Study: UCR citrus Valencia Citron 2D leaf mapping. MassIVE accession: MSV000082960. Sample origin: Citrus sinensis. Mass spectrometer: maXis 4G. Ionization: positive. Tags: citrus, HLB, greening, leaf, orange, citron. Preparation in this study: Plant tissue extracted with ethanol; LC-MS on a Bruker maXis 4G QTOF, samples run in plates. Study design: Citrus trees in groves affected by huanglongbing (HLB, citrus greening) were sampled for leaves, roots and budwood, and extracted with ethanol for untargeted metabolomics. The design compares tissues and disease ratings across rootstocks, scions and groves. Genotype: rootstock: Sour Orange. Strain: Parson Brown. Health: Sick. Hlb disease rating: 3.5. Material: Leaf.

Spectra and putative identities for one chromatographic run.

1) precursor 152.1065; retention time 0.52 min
152.108 / 100% = C9H14NO+ (precursor); 133.000 / 9%; 129.981 / 8%; 128.017 / 10%; 122.919 / 5%; 121.145 / 9%; 121.098 / 7%; 121.066 / 62% = C8H9O+ (CH5N lost); 121.015 / 11%; 101.025 / 8%
Call: The ion is C9H14NO+. Estimated probability 0.97.

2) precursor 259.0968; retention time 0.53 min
259.096 / 100% = C15H15O4+ (precursor); 252.946 / 3%; 234.950 / 5%; 230.054 / 4%; 229.050 / 14% = C13H9O4+ (C2H6 lost); 227.070 / 10% = C14H11O3+ (CH4O lost); 217.088 / 3% = C13H13O3+ (C2H2O lost); 217.047 / 9% = C12H9O4+ (C3H6 lost); 213.051 / 4%; 203.035 / 3% = C11H7O4+ (C4H8 lost); 201.051 / 3%; 189.056 / 5% = C11H9O3+ (C4H6O lost); 173.023 / 3%; 145.066 / 3% = C10H9O+ (C5H6O3 lost)
Call: The ion is C15H15O4+. Estimated probability 0.95.
Possible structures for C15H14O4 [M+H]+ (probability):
- 4-methoxy-8,8-dimethylpyrano[2,3-f]chromen-2-one, COc1cc(=O)oc2c3c(ccc12)OC(C)(C)C=C3: 7%
- 5-Methoxyseselin, COc1cc2c(c3oc(=O)ccc13)C=CC(C)(C)O2: 5%
- Xanthoxyletin, COc1c2c(cc3oc(=O)ccc13)OC(C)(C)C=C2: 4%
- Alloxanthoxyletin, COc1cc2oc(=O)ccc2c2c1C=CC(C)(C)O2: 4%
- none of these: 80%

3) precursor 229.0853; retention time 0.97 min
229.084 / 100% = C14H13O3+ (precursor); 214.060 / 4%; 213.054 / 5% = C13H9O3+ (CH4 lost); 199.033 / 2%; 189.055 / 4% = C11H9O3+ (C3H4 lost); 187.074 / 4% = C12H11O2+ (C2H2O lost); 187.037 / 2% = C11H7O3+ (C3H6 lost); 186.067 / 2%; 182.988 / 2%; 175.040 / 12% = C10H7O3+ (C4H6 lost); 171.038 / 3%; 159.045 / 4% = C10H7O2+ (C4H6O lost); 141.959 / 2%; 131.050 / 7% = C9H7O+ (C5H6O2 lost)
Call: The ion is C14H13O3+. Likely class: Coumarins and derivatives. Estimated probability 0.96.

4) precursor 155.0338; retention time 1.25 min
155.035 / 60% = C7H7O4+ (precursor); 153.058 / 10%; 138.021 / 9%; 137.024 / 100% = C7H5O3+ (H2O lost); 136.873 / 5%; 133.981 / 18%; 129.013 / 4%; 96.997 / 3%
Call: Ion C7H7O4+, likely [M+H]+ of C7H6O4; structure open. Likely class: Benzene and substituted derivatives. Estimated probability 0.98.
Possible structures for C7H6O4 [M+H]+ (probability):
- 2,3-Dihydroxybenzoic acid, O=C(O)c1cccc(O)c1O: 16%
- 2,6-Dihydroxybenzoic acid, O=C(O)c1c(O)cccc1O: 11%
- 2,5-dihydroxybenzoic acid, O=C(O)c1cc(O)ccc1O: 9%
- 2,4-Dihydroxybenzoic acid, O=C(O)c1ccc(O)cc1O: 7%
- none of these: 57%

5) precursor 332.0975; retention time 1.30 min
332.102 / 5%; 315.073 / 8% = C13H15O9+ (NH3 lost); 297.061 / 30% = C13H13O8+ (H2O + NH3 lost); 280.055 / 5%; 267.005 / 6%; 251.057 / 9% = C12H11O6+ (CH7NO3 lost); 193.030 / 4%; 190.084 / 4%; 169.046 / 6%; 165.040 / 6% = C5H9O6+ (C8H9NO3 lost); 149.060 / 14% = C9H9O2+ (C4H9NO7 lost); 123.045 / 14% = C7H7O2+; 106.036 / 7%; 105.033 / 100% = C7H5O+
Call: Ion C13H18NO9+, likely [M+NH4]+ of C13H14O9; structure open. Estimated probability 0.94.
Possible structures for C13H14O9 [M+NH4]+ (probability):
- 2-benzoyloxy-3,4,5-trihydroxyhexanedioic acid, O=C(OC(C(=O)O)C(O)C(O)C(O)C(=O)O)c1ccccc1: 50%
- O=C(OC(C(O)C(=O)O)C(O)C(O)C(=O)O)c1ccccc1 (in silico): 4%
- none of these: 46%

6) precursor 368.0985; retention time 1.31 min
368.096 / 15%; 208.052 / 5%; 207.050 / 8%; 206.045 / 100% = C10H8NO4+ (C6H10O5 lost); 178.049 / 30% = C9H8NO3+ (C7H10O6 lost); 160.040 / 2%; 132.039 / 3%; 127.040 / 2%; 105.034 / 4%; 85.029 / 4% = C4H5O2+
Call: Ion C16H18NO9+, likely [M+H]+ of C16H17NO9; structure open. Estimated probability 0.96.
Possible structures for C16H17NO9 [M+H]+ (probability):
- Xanthurenate-8-O-glucoside, O=C(O)c1cc(O)c2cccc(OC3OC(CO)C(O)C(O)C3O)c2n1: 16%
- none of these: 84%

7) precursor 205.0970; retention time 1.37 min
205.097 / 26% = C11H13N2O2+ (precursor); 189.074 / 11%; 188.071 / 100% = C11H10NO2+ (NH3 lost); 170.061 / 3% = C11H8NO+ (H2O + NH3 lost); 159.091 / 4% = C10H11N2+ (CH2O2 lost); 146.060 / 24% = C9H8NO+ (C2H5NO lost); 144.080 / 9% = C10H10N+ (CH3NO2 lost); 143.071 / 4%; 118.065 / 11% = C8H8N+ (C3H5NO2 lost); 115.054 / 3% = C9H7+ (C2H6N2O2 lost)
Call: Putatively Tryptophan (C11H12N2O2, [M+H]+): NC(Cc1c[nH]c2ccccc12)C(=O)O Could also be O=C(O)CNCc1c[nH]c2ccccc12. Compound class: Organoheterocyclic compounds > Indoles and derivatives.

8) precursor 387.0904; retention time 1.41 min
387.092 / 27% = C16H19O11+ (precursor); 385.114 / 8%; 385.070 / 4%; 267.047 / 5%; 227.164 / 4%; 225.152 / 3%; 209.078 / 6%; 178.061 / 10%; 177.054 / 100% = C10H9O3+; 159.037 / 3%; 145.028 / 20% = C9H5O2+; 123.046 / 3%; 107.049 / 7% = C7H7O+; 105.033 / 5% = C7H5O+
Call: Ion C16H19O11+, likely [M+H]+ of C16H18O11; structure open. Estimated probability 0.90.
Possible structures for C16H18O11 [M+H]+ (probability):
- O-Feruloylgalactaric acid, COc1cc(C=CC(=O)OC(C(=O)O)C(O)C(O)C(O)C(=O)O)ccc1O: 30%
- none of these: 70%
